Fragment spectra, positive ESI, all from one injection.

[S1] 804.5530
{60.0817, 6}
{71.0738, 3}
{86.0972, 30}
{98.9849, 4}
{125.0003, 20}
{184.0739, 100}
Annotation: [M+H]+ of PC 38:7, C46H78NO8P (rule-based lipid annotation). Observed at 3.6 min.
Fragment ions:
184.0739 = C5H15NO4P+
125.0003 = C2H6O4P+
86.0972 = C5H12N+
60.0817 = C3H10N+

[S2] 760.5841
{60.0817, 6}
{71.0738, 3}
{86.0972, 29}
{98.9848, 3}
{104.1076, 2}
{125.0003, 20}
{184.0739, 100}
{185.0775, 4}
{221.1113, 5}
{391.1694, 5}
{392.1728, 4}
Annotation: Lipid: PC 34:1 (C42H82NO8P, [M+H]+). Only the total of carbons and double bonds is known. Observed at 3.6 min.
Fragment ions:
184.0739 = C5H15NO4P+
125.0003 = C2H6O4P+
86.0972 = C5H12N+
60.0817 = C3H10N+

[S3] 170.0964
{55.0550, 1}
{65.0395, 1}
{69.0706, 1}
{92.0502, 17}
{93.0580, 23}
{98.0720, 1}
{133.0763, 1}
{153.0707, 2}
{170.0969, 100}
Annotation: Ion formula C12H12N+; adduct and structure open. (p = 1.00). Observed at 3.6 min.
Fragment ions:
170.0969 = C12H12N+ (precursor)
153.0707 = C12H9+ (NH3 lost)
93.0580 = C6H7N+•
92.0502 = C6H6N+ (C6H6 lost)
65.0395 = C5H5+

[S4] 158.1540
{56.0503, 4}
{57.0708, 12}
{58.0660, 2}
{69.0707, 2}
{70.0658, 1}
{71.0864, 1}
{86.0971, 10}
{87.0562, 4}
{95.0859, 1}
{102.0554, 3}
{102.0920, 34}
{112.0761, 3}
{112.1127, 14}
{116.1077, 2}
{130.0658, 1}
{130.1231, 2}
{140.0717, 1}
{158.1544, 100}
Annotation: Likely formula C9H19NO ([M+H]+, ion C9H20NO+). (p = 0.92). Observed at 3.6 min.
Fragment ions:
158.1544 = C9H20NO+ (precursor)
130.1231 = C7H16NO+ (C2H4 lost)
116.1077 = C6H14NO+ (C3H6 lost)
112.1127 = C7H14N+ (C2H6O lost)
102.0920 = C5H12NO+ (C4H8 lost)
86.0971 = C5H12N+ (C4H8O lost)
69.0707 = C5H9+ (C4H11NO lost)
58.0660 = C3H8N+
57.0708 = C4H9+
56.0503 = C3H6N+

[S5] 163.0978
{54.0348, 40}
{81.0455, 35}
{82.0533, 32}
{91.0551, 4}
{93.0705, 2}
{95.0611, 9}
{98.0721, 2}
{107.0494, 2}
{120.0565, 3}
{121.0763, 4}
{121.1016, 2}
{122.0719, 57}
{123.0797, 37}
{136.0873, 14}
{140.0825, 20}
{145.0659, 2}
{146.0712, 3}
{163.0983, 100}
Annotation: Ion formula C8H11N4+; adduct and structure open. (p = 1.00). Observed at 3.7 min.
Fragment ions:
163.0983 = C8H11N4+ (precursor)
146.0712 = C8H8N3+ (NH3 lost)
136.0873 = C7H10N3+ (HCN lost)
123.0797 = C6H9N3+•
122.0719 = C6H8N3+ (C2H3N lost)
121.0763 = C7H9N2+ (CH2N2 lost)
120.0565 = C6H6N3+ (C2H5N lost)
95.0611 = C5H7N2+ (C3H4N2 lost)
81.0455 = C4H5N2+ (C4H6N2 lost)
54.0348 = C3H4N+

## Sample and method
MS platform: Q Exactive Plus
Method: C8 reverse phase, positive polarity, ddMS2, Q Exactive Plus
Run type: pooled QC
Study: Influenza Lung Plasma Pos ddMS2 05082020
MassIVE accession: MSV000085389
